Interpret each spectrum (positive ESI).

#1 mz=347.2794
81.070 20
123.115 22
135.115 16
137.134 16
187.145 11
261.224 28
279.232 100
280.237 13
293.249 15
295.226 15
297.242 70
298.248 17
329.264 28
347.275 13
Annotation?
Composition C19H39O5+; not identified further. Confidence 0.94. RT 5.4 min.
Annotated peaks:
  81.070 C6H9+
  279.232 C18H31O2+ (loss of CH8O3)
  295.226 C18H31O3+ (loss of CH8O2)
  297.242 C18H33O3+ (loss of CH6O2)
  347.275 C19H39O5+ (precursor)
Chance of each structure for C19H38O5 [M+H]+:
  methyl 9,10,12-trihydroxyoctadecanoate, CCCCCCC(O)CC(O)C(O)CCCCCCCC(=O)OC (0.10)
  methyl 9,10,18-trihydroxyoctadecanoate, COC(=O)CCCCCCCC(O)C(O)CCCCCCCCO (0.09)
  methyl (9S,12S,13S)-9,12,13-trihydroxyoctadecanoate, CCCCCC(O)C(O)CCC(O)CCCCCCCC(=O)OC (0.07)
  methyl 9,10,11-trihydroxyoctadecanoate, CCCCCCCC(O)C(O)C(O)CCCCCCCC(=O)OC (0.06)
  methyl 10,13,16-trihydroxyoctadecanoate, CCC(O)CCC(O)CCC(O)CCCCCCCCC(=O)OC (0.05)
  none of these (0.63)

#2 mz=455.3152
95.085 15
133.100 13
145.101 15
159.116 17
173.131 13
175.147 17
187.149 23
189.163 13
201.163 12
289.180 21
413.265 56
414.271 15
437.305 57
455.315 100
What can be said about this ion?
Composition C29H43O4+; not identified further. Confidence 1.00. RT 5.9 min.
Annotated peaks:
  95.085 C7H11+
  133.100 C10H13+
  145.101 C11H13+
  159.116 C12H15+
  175.147 C13H19+
  189.163 C14H21+
  201.163 C15H21+
  289.180 C18H25O3+
  437.305 C29H41O3+ (loss of H2O)
  455.315 C29H43O4+ (precursor)

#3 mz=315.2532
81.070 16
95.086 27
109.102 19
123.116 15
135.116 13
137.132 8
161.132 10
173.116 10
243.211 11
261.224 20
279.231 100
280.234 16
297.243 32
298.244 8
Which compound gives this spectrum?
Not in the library, but it fragments like FA 18:2;O offset by +18.0106 = +H2O. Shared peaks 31, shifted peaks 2. Ion formula C18H35O4+. The formula is firmer than the structure. RT 5.8 min.
Annotated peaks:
  81.070 C6H9+
  95.086 C7H11+
  109.102 C8H13+
  123.116 C9H15+
  135.116 C10H15+
  137.132 C10H17+
  161.132 C12H17+
  243.211 C18H27+ (loss of H8O4)
  279.231 C18H31O2+ (loss of 2 H2O)
  297.243 C18H33O3+ (loss of H2O)

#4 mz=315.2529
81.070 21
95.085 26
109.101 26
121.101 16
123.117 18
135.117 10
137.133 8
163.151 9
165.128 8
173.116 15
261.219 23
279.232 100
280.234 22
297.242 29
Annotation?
Composition C18H35O4+; not identified further. Confidence 1.00. RT 5.8 min.
Annotated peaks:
  81.070 C6H9+
  95.085 C7H11+
  109.101 C8H13+
  121.101 C9H13+
  123.117 C9H15+
  135.117 C10H15+
  137.133 C10H17+
  165.128 C11H17O+
  279.232 C18H31O2+ (loss of 2 H2O)
  297.242 C18H33O3+ (loss of H2O)

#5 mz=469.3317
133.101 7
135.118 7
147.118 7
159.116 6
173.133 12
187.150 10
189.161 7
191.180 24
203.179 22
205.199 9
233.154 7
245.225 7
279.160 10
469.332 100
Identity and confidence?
Composition C30H45O4+; not identified further. Confidence 1.00. RT 6.0 min.
Annotated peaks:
  133.101 C10H13+
  159.116 C12H15+
  173.133 C13H17+
  191.180 C14H23+
  203.179 C15H23+
  233.154 C15H21O2+
  279.160 C16H23O4+
  469.332 C30H45O4+ (precursor)

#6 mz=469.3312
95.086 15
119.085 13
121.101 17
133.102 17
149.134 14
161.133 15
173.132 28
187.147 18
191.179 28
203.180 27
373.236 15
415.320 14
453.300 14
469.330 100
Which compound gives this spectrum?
Composition C30H45O4+; not identified further. Confidence 1.00. RT 6.3 min.
Annotated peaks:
  95.086 C7H11+
  119.085 C9H11+
  121.101 C9H13+
  133.102 C10H13+
  161.133 C12H17+
  173.132 C13H17+
  191.179 C14H23+
  203.180 C15H23+
  373.236 C23H33O4+ (loss of C7H12)
  415.320 C27H43O3+ (loss of C3H2O)
  453.300 C29H41O4+ (loss of CH4)
  469.330 C30H45O4+ (precursor)
Chance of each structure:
  3-oxoglycyrrhetinic acid, CC1(C(=O)O)CCC2(C)CCC3(C)C(=CC(=O)C4C5(C)CCC(=O)C(C)(C)C5CCC43C)C2C1 as [M+H]+ (0.46)
  Glabrolide, CC12CC(OC1=O)C1(C)CCC3(C)C(=CC(=O)C4C5(C)CCC(O)C(C)(C)C5CCC43C)C1C2 as [M+H]+ (0.04)
  C=C(C)C1CCC2(C(=O)O)CCC3(C(=O)O)C(CCC4C5(C)CCC(O)C(C)(C)C5CCC43C)C12 as [M+H-H2O]+ (0.04)
  CC1(C(=O)O)CCC2(C(=O)O)CCC3(C)C(=CCC4C5(C)CCC(O)C(C)(C)C5CCC43C)C2C1 as [M+H-H2O]+ (0.03)
  none of these (0.43)

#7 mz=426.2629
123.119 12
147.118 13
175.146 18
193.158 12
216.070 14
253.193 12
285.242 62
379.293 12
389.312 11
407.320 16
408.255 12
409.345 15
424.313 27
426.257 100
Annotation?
Lipid: LPE 14:0 (C19H40NO7P, [M+H]+). RT 6.3 min.
Annotated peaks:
  147.118 C11H15+
  193.158 C13H21O+
  253.193 C12H30O3P+
  285.242 C17H33O3+
  426.257 C19H41NO7P+ (precursor)

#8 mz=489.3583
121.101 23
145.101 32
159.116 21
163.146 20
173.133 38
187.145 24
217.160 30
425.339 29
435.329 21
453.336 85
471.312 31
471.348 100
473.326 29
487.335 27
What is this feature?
Composition C30H49O5+; not identified further. Confidence 0.95. RT 5.5 min.
Annotated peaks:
  121.101 C9H13+
  145.101 C11H13+
  159.116 C12H15+
  173.133 C13H17+
  453.336 C30H45O3+ (loss of 2 H2O)
  471.348 C30H47O4+ (loss of H2O)
  473.326 C29H45O5+ (loss of CH4)

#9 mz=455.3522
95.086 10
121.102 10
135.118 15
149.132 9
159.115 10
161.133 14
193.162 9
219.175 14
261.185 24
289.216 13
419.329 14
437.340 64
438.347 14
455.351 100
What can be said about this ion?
Composition C30H47O3+; not identified further. Confidence 1.00. RT 6.8 min.
Annotated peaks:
  95.086 C7H11+
  121.102 C9H13+
  149.132 C11H17+
  161.133 C12H17+
  219.175 C15H23O+
  261.185 C17H25O2+
  289.216 C19H29O2+
  419.329 C30H43O+ (loss of 2 H2O)
  437.340 C30H45O2+ (loss of H2O)
  455.351 C30H47O3+ (precursor)

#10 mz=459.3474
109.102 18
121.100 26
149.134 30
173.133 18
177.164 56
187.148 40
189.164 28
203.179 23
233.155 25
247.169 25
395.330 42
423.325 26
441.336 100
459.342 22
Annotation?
Composition C29H47O4+; not identified further. Confidence 1.00. RT 6.7 min.
Annotated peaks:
  173.133 C13H17+
  177.164 C13H21+
  187.148 C14H19+
  189.164 C14H21+
  203.179 C15H23+
  247.169 C16H23O2+
  395.330 C28H43O+ (loss of CH2O2 + H2O)
  423.325 C29H43O2+ (loss of 2 H2O)
  441.336 C29H45O3+ (loss of H2O)

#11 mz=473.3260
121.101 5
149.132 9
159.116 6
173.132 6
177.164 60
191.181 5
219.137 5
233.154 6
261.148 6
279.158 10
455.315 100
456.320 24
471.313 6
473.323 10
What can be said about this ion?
Ion C29H45O5+, likely [M+H]+ of C29H44O5; structure open. Confidence 0.95. RT 6.4 min.
Annotated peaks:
  121.101 C9H13+
  149.132 C11H17+
  159.116 C12H15+
  173.132 C13H17+
  177.164 C13H21+
  233.154 C15H21O2+
  261.148 C16H21O3+
  455.315 C29H43O4+ (loss of H2O)
  473.323 C29H45O5+ (precursor)

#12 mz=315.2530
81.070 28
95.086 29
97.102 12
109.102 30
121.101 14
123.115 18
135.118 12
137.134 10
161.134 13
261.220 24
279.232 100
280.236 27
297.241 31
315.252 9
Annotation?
Composition C18H35O4+; not identified further. Confidence 1.00. RT 5.8 min.
Annotated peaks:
  81.070 C6H9+
  95.086 C7H11+
  109.102 C8H13+
  121.101 C9H13+
  135.118 C10H15+
  261.220 C18H29O+ (loss of 3 H2O)
  279.232 C18H31O2+ (loss of 2 H2O)
  297.241 C18H33O3+ (loss of H2O)
  315.252 C18H35O4+ (precursor)

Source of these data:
Organism: Mus musculus
Instrument: maXis
Material: cecum
Treatment: saline control
Data set: CalTech murine model autism study
